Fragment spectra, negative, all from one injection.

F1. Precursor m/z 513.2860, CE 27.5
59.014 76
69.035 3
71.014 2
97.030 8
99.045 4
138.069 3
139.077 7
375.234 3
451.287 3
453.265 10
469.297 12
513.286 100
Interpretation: Ion formula C30H41O7-; adduct and structure open.
Fragment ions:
m/z 59.014 C2H3O2-
m/z 69.035 C4H5O-
m/z 97.030 C5H5O2-
m/z 99.045 C5H7O2-
m/z 139.077 C8H11O2-
m/z 375.234 C26H31O2-
m/z 453.265 C28H37O5- (loss of C2H4O2)
m/z 469.297 C29H41O5- (loss of CO2)
m/z 513.286 C30H41O7- precursor

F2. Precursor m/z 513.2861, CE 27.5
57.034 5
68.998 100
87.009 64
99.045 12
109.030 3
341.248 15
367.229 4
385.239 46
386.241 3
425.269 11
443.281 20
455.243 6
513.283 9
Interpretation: Best ion formula, uncertain: C30H41O7-.
Fragment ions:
m/z 57.034 C3H5O-
m/z 68.998 C3HO2-
m/z 87.009 C3H3O3-
m/z 99.045 C5H7O2-
m/z 341.248 C23H33O2-
m/z 385.239 C24H33O4-
m/z 425.269 C27H37O4- (loss of C3H4O3)
m/z 443.281 C27H39O5- (loss of C3H2O2)
m/z 513.283 C30H41O7- precursor

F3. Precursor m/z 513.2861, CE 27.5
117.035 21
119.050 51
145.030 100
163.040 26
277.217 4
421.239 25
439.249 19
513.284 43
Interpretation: Ion formula C30H41O7-; adduct and structure open.
Fragment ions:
m/z 117.035 C8H5O-
m/z 119.050 C8H7O-
m/z 145.030 C9H5O2-
m/z 163.040 C9H7O3-
m/z 421.239 C27H33O4- (loss of C3H8O3)
m/z 439.249 C27H35O5- (loss of C3H6O2)
m/z 513.284 C30H41O7- precursor

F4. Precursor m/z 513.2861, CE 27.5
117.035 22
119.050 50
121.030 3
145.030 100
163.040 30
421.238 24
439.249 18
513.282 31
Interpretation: Ion formula C30H41O7-; adduct and structure open.
Fragment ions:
m/z 117.035 C8H5O-
m/z 119.050 C8H7O-
m/z 145.030 C9H5O2-
m/z 163.040 C9H7O3-
m/z 421.238 C27H33O4- (loss of C3H8O3)
m/z 439.249 C27H35O5- (loss of C3H6O2)
m/z 513.282 C30H41O7- precursor

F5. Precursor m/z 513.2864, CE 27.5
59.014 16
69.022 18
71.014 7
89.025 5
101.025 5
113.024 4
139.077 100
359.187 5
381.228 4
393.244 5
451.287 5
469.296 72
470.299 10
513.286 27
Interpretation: C30H41O7-; most likely C30H42O7 as [M-H]-. No structure assigned.
Fragment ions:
m/z 59.014 C2H3O2-
m/z 71.014 C3H3O2-
m/z 89.025 C3H5O3-
m/z 101.025 C4H5O3-
m/z 139.077 C8H11O2-
m/z 359.187 C21H27O5-
m/z 381.228 C21H33O6-
m/z 393.244 C26H33O3-
m/z 451.287 C29H39O4- (loss of CH2O3)
m/z 469.296 C29H41O5- (loss of CO2)
m/z 513.286 C30H41O7- precursor

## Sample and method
Study organism: Schisandra chinensis
Acquired on: Q Exactive
Study: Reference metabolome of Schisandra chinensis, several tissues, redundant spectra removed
